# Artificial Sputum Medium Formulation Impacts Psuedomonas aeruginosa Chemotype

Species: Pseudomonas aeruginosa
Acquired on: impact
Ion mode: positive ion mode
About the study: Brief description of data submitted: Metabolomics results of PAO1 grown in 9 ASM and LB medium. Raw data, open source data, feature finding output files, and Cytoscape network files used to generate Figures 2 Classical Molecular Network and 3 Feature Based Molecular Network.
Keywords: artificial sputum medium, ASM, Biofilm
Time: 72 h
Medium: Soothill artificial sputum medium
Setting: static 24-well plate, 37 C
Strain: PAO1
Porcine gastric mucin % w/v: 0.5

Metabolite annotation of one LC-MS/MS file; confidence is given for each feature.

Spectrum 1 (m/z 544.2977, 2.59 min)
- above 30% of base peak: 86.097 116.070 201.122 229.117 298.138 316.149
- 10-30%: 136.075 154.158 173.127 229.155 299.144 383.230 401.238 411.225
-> C24H42N5O9+; most likely C24H41N5O9 as [M+H]+. No structure assigned.
Candidates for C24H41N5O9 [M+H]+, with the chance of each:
- CCC(C)C(NC(=O)C(CC(=O)O)NC(=O)C(CO)NC(=O)C(N)CC(C)C)C(=O)N1CCCC1C(=O)O (in silico): 0.08
- CCC(C)C(NC(=O)C(N)CC(=O)O)C(=O)NC(CO)C(=O)NC(C(=O)N1CCCC1C(=O)O)C(C)CC (in silico): 0.03
- none of these: 0.89
Peak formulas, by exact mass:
- 401.238 C18H33N4O6+ (C6H9NO3 lost)
- 316.149 C13H22N3O6+
- 298.138 C13H20N3O5+
- 229.155 C11H21N2O3+
- 229.117 C10H17N2O4+
- 201.122 C9H17N2O3+
- 173.127 C8H17N2O2+
- 154.158 C10H20N+
- 136.075 C8H10NO+
- 116.070 C5H10NO2+
- 86.097 C5H12N+

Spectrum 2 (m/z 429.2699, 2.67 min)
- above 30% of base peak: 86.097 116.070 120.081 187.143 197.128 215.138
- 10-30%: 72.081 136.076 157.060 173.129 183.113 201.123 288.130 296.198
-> The ion is C20H37N4O6+.
Peak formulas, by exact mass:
- 288.130 C12H20N2O6+•
- 215.138 C10H19N2O3+
- 201.123 C9H17N2O3+
- 197.128 C10H17N2O2+
- 187.143 C9H19N2O2+
- 183.113 C9H15N2O2+
- 173.129 C8H17N2O2+
- 157.060 C6H9N2O3+
- 136.076 C8H10NO+
- 120.081 C8H10N+
- 116.070 C5H10NO2+
- 86.097 C5H12N+
- 72.081 C4H10N+

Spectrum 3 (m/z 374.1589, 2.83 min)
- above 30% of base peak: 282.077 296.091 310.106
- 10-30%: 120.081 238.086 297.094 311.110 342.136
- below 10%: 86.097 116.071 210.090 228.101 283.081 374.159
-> C20H24NO6+; most likely C20H23NO6 as [M+H]+. No structure assigned.
Peak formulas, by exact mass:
- 374.159 C20H24NO6+ precursor
- 310.106 C18H16NO4+ (C2H8O2 lost)
- 296.091 C17H14NO4+ (C3H10O2 lost)
- 238.086 C15H12NO2+ (C5H12O4 lost)
- 228.101 C14H14NO2+ (C6H10O4 lost)
- 210.090 C14H12NO+ (C6H12O5 lost)
- 120.081 C8H10N+
- 116.071 C5H10NO2+
- 86.097 C5H12N+

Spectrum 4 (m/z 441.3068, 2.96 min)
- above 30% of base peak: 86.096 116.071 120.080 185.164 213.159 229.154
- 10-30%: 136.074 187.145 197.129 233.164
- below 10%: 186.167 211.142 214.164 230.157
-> C22H41N4O5+; most likely C22H40N4O5 as [M+H]+. No structure assigned.
Peak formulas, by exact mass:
- 233.164 C14H21N2O+
- 229.154 C11H21N2O3+
- 213.159 C11H21N2O2+
- 211.142 C11H19N2O2+
- 197.129 C10H17N2O2+
- 185.164 C10H21N2O+
- 136.074 C6H8N4+•
- 120.080 C8H10N+
- 116.071 C5H10NO2+
- 86.096 C5H12N+

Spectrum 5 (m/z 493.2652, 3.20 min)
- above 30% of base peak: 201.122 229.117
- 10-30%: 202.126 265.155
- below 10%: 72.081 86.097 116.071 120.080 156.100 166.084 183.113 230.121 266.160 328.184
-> C24H37N4O7+; most likely C24H36N4O7 as [M+H]+. No structure assigned.
Candidates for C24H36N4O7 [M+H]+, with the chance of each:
- CCC(C)C(NC(=O)C(N)CC(=O)O)C(=O)NC(C(=O)NC(Cc1ccccc1)C(=O)O)C(C)C (in silico): 0.08
- CC(C)CC(NC(=O)C(N)CC(=O)O)C(=O)NC(C(=O)NC(Cc1ccccc1)C(=O)O)C(C)C (in silico): 0.03
- none of these: 0.89
Peak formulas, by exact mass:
- 265.155 C14H21N2O3+
- 229.117 C10H17N2O4+
- 201.122 C9H17N2O3+
- 120.080 C8H10N+
- 86.097 C5H12N+
- 72.081 C4H10N+

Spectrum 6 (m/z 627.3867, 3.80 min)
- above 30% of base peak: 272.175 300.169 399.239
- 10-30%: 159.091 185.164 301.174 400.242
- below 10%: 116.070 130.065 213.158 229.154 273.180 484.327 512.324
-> C33H51N6O6+; most likely C33H50N6O6 as [M+H]+. No structure assigned.
Peak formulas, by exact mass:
- 399.239 C22H31N4O3+
- 300.169 C17H22N3O2+
- 272.175 C16H22N3O+
- 229.154 C11H21N2O3+
- 213.158 C11H21N2O2+
- 185.164 C10H21N2O+
- 159.091 C10H11N2+
- 130.065 C9H8N+
- 116.070 C5H10NO2+

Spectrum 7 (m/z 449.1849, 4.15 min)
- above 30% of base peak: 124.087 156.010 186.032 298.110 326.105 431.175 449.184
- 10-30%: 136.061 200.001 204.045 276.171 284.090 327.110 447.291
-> C21H29N4O5S+; most likely C21H28N4O5S as [M+H]+. No structure assigned.
Candidates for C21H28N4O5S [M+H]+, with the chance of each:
- Cc1cc(C)nc(NS(=O)(=O)c2ccc(NC(=O)CCCCCCCC(=O)O)cc2)n1 (in silico): 0.20
- none of these: 0.80
Peak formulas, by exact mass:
- 449.184 C21H29N4O5S+ precursor
- 431.175 C21H27N4O4S+ (H2O lost)
- 326.105 C15H20NO5S+ (C6H9N3 lost)
- 298.110 C14H20NO4S+ (C7H9N3O lost)
- 284.090 C16H14NO4+ (C5H15N3OS lost)
- 276.171 C15H22N3O2+ (C6H7NO3S lost)
- 200.001 C7H6NO4S+
- 156.010 C6H6NO2S+
- 136.061 C4H10NO4+
- 124.087 C6H10N3+

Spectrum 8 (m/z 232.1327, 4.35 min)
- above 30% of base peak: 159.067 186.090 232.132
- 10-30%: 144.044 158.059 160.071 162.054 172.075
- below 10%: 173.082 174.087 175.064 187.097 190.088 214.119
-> C14H18NO2+; most likely C14H17NO2 as [M+H]+. No structure assigned.
Candidates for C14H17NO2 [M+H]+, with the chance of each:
- 1-hydroxy-2-pentylquinolin-4-one, CCCCCc1cc(=O)c2ccccc2n1O: 0.50
- none of these: 0.50
Peak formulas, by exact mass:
- 232.132 C14H18NO2+ precursor
- 186.090 C12H12NO+ (C2H6O lost)
- 172.075 C11H10NO+ (C3H8O lost)
- 162.054 C9H8NO2+ (C5H10 lost)
- 159.067 C10H9NO+•
- 158.059 C10H8NO+ (C4H10O lost)
- 144.044 C9H6NO+ (C5H12O lost)

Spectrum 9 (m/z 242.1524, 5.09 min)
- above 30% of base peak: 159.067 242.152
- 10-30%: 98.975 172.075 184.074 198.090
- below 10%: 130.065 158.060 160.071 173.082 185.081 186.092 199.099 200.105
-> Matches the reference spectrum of 2-(hept-2-en-1-yl)quinolin-4(1H)-one. Formula C16H19NO, ion [M+H]+, structure CCCCC=CCc1cc(=O)c2ccccc2[nH]1.
Peak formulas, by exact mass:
- 242.152 C16H20NO+ precursor
- 200.105 C13H14NO+ (C3H6 lost)
- 198.090 C13H12NO+ (C3H8 lost)
- 186.092 C12H12NO+ (*C=CCc1cc(=O)c2ccccc2[nH]1)
- 184.074 C12H10NO+ (*C=CCc1cc(=O)c2ccccc2[nH]1)
- 172.075 C11H10NO+ (C5H10 lost)
- 159.067 C10H9NO+•
- 158.060 C10H8NO+ (*Cc1cc(=O)c2ccccc2[nH]1)
- 130.065 C9H8N+ (C7H12O lost)

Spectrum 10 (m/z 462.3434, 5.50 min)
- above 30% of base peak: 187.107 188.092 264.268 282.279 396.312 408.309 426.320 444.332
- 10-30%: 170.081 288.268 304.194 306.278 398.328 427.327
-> C24H48NO7+; most likely C24H47NO7 as [M+H]+. No structure assigned.
Candidates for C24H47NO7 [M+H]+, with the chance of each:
- CCCCCCCCCCCCCC=CC(O)C(CO)NC(C=O)C(O)C(O)C(O)CO (in silico): 0.07
- CCCCCCCC(CCCCCC=CC(O)C(N)CO)C1OC(CO)C(O)C(O)C1O: 0.05
- CCCCCCCCCCCCCC=CC(O)(C(N)CO)C1OC(CO)C(O)C(O)C1O: 0.04
- none of these: 0.84
Peak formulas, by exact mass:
- 444.332 C24H46NO6+ (H2O lost)
- 426.320 C24H44NO5+ (2 H2O lost)
- 408.309 C24H42NO4+ (3 H2O lost)
- 396.312 C23H42NO4+ (CH6O3 lost)
- 282.279 C18H36NO+ (C6H12O6 lost)
- 264.268 C18H34N+ (C6H14O7 lost)
- 188.092 C8H14NO4+
- 170.081 C8H12NO3+

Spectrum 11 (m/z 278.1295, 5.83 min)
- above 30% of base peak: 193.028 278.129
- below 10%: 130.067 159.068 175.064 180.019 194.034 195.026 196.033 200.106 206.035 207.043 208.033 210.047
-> C16H21ClNO+; most likely C16H20ClNO as [M+H]+. No structure assigned.
Peak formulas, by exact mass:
- 278.129 C16H21ClNO+ precursor
- 206.035 C11H9ClNO+ (C5H12 lost)
- 193.028 C10H8ClNO+•

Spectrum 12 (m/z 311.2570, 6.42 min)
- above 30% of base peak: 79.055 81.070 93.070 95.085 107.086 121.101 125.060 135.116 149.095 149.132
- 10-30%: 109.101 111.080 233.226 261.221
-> The ion is C19H35O3+.
Peak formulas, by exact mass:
- 261.221 C18H29O+ (CH6O2 lost)
- 233.226 C17H29+ (C2H6O3 lost)
- 149.132 C11H17+ (C8H18O3 lost)
- 149.095 C10H13O+ (C9H22O2 lost)
- 135.116 C10H15+ (C9H20O3 lost)
- 125.060 C7H9O2+ (C12H26O lost)
- 121.101 C9H13+ (C10H22O3 lost)
- 111.080 C7H11O+
- 109.101 C8H13+
- 107.086 C8H11+
- 95.085 C7H11+
- 93.070 C7H9+
- 81.070 C6H9+
- 79.055 C6H7+

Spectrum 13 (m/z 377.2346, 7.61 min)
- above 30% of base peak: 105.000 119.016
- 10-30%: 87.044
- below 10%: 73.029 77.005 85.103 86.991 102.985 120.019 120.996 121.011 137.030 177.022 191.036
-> C19H37O5S+; most likely C19H36O5S as [M+H]+. No structure assigned.
Peak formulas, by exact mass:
- 191.036 C7H11O4S+ (C12H26O lost)
- 121.011 C7H5S+
- 120.996 C3H5O3S+
- 119.016 C4H7O2S+
- 105.000 C3H5O2S+
- 87.044 C4H7O2+
- 77.005 C2H5OS+

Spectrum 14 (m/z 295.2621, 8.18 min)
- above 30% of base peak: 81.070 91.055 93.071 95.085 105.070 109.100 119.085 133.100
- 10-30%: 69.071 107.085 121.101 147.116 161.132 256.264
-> The ion is C19H35O2+.
Peak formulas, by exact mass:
- 161.132 C12H17+ (C7H18O2 lost)
- 147.116 C11H15+ (C8H20O2 lost)
- 133.100 C10H13+ (C9H22O2 lost)
- 121.101 C9H13+ (C10H22O2 lost)
- 119.085 C9H11+ (C10H24O2 lost)
- 109.100 C8H13+ (C11H22O2 lost)
- 107.085 C8H11+ (C11H24O2 lost)
- 105.070 C8H9+ (C11H26O2 lost)
- 95.085 C7H11+
- 93.071 C7H9+
- 91.055 C7H7+
- 81.070 C6H9+
- 69.071 C5H9+

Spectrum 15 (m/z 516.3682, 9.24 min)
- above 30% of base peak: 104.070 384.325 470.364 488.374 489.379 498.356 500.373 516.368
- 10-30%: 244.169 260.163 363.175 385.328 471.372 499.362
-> Precursor ion composition C31H50NO5+; no structure assigned.
Peak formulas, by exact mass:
- 516.368 C31H50NO5+ precursor
- 498.356 C31H48NO4+ (H2O lost)
- 488.374 C30H50NO4+ (CO lost)
- 471.372 C30H49NO3+•
- 470.364 C30H48NO3+ (CH2O2 lost)
- 384.325 C26H42NO+ (C5H8O4 lost)
- 260.163 C16H22NO2+
- 244.169 C16H22NO+
- 104.070 C4H10NO2+

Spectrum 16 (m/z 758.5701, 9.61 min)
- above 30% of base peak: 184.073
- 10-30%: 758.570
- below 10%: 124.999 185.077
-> Lipid PC 34:2 (C42H80NO8P, [M+H]+); chains and positions are not fixed.
Peak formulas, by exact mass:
- 758.570 C42H81NO8P+ precursor
- 184.073 C5H15NO4P+

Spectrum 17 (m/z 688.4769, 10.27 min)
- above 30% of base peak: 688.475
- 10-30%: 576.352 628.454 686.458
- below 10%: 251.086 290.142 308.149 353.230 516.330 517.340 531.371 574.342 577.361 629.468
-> Unknown.

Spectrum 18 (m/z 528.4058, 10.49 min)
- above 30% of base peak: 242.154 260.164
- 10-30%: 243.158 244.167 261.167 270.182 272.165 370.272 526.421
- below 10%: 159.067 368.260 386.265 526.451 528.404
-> Unknown.

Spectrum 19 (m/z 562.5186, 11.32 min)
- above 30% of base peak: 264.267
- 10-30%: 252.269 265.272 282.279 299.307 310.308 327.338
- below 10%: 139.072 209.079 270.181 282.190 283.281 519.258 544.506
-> Level 3: Cer 18:1;O2/18:2 | C36H67NO3 | [M+H]+.
Peak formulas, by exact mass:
- 544.506 C36H66NO2+ (H2O lost)
- 310.308 C20H40NO+
- 282.279 C18H36NO+
- 264.267 C18H34N+
- 252.269 C17H34N+
